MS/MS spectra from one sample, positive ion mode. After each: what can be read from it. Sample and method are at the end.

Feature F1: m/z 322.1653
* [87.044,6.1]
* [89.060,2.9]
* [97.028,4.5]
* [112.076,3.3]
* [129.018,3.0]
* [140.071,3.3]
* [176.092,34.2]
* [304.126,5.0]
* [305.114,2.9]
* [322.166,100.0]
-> Tentative composition C17H24NO5+. Eluted at 59 s.
Peak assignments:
- 322.166 C17H24NO5+ precursor
- 176.092 C7H14NO4+ loss of C10H10O
- 140.071 C7H10NO2+ loss of C10H14O3
- 129.018 C5H5O4+ loss of C12H19NO
- 112.076 C6H10NO+
- 97.028 C5H5O2+
- 87.044 C4H7O2+

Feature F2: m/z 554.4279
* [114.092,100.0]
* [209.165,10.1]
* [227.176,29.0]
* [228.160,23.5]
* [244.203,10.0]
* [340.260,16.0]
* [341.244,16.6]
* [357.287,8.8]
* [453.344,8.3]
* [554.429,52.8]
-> C29H56N5O5+; most likely C29H55N5O5 as [M+H]+. No structure assigned. Eluted at 335 s.
Peak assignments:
- 554.429 C29H56N5O5+ precursor
- 453.344 C24H45N4O4+ loss of C5H11NO
- 357.287 C18H37N4O3+ loss of C11H19NO2
- 341.244 C18H33N2O4+
- 340.260 C18H34N3O3+
- 244.203 C12H26N3O2+
- 228.160 C12H22NO3+
- 227.176 C12H23N2O2+
- 209.165 C12H21N2O+
- 114.092 C6H12NO+

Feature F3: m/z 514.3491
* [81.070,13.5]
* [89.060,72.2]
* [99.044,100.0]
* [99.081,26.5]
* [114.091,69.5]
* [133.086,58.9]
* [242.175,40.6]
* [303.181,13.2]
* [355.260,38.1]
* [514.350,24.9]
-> C26H48N3O7+; most likely C26H47N3O7 as [M+H]+. No structure assigned. Eluted at 394 s.
Peak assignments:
- 514.350 C26H48N3O7+ precursor
- 355.260 C19H35N2O4+ loss of C7H13NO3
- 303.181 C15H27O6+
- 242.175 C13H24NO3+
- 114.091 C6H12NO+
- 99.081 C6H11O+
- 99.044 C5H7O2+
- 81.070 C6H9+
Possible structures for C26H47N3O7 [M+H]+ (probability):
- COC(=O)CCCCCNC(=O)CCCCCNC(=O)CCCCCNC(=O)CCCCC(=O)OC, p=0.44
- something else, p=0.56

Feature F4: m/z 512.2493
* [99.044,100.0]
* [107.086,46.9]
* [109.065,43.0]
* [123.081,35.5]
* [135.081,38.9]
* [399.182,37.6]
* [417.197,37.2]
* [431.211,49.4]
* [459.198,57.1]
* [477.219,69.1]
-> C25H38NO10+; most likely C25H34O10 as [M+NH4]+. No structure assigned. Eluted at 418 s.
Peak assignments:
- 135.081 C9H11O+
- 123.081 C8H11O+
- 109.065 C7H9O+
- 107.086 C8H11+
- 99.044 C5H7O2+

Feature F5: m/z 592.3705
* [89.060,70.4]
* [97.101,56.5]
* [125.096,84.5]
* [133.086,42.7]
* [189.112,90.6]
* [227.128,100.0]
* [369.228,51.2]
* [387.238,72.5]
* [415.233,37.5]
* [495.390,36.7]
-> C29H54NO11+; most likely C29H50O11 as [M+NH4]+. No structure assigned. Eluted at 574 s.
Peak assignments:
- 415.233 C21H35O8+ loss of C8H19NO3
- 387.238 C20H35O7+
- 369.228 C20H33O6+
- 227.128 C12H19O4+
- 189.112 C9H17O4+
- 133.086 C6H13O3+
- 125.096 C8H13O+
- 97.101 C7H13+
- 89.060 C4H9O2+

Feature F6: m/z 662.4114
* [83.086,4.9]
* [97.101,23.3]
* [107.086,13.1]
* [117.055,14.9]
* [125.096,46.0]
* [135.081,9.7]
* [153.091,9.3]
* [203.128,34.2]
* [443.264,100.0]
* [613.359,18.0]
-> C33H60NO12+; most likely C33H56O12 as [M+NH4]+. No structure assigned. Eluted at 657 s.
Peak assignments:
- 613.359 C32H53O11+ loss of CH7NO
- 443.264 C23H39O8+
- 203.128 C10H19O4+
- 153.091 C9H13O2+
- 135.081 C9H11O+
- 125.096 C8H13O+
- 117.055 C5H9O3+
- 107.086 C8H11+
- 97.101 C7H13+
- 83.086 C6H11+
Possible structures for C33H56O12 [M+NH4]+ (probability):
- COC(=O)CCCCCCCC(=O)OCC(COC(=O)CCCCCCCC(=O)OC)OC(=O)CCCCCCCC(=O)OC (in silico), p=0.17
- something else, p=0.83

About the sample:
Source given for the study: environmental samples
Instrument: Q Exactive
Study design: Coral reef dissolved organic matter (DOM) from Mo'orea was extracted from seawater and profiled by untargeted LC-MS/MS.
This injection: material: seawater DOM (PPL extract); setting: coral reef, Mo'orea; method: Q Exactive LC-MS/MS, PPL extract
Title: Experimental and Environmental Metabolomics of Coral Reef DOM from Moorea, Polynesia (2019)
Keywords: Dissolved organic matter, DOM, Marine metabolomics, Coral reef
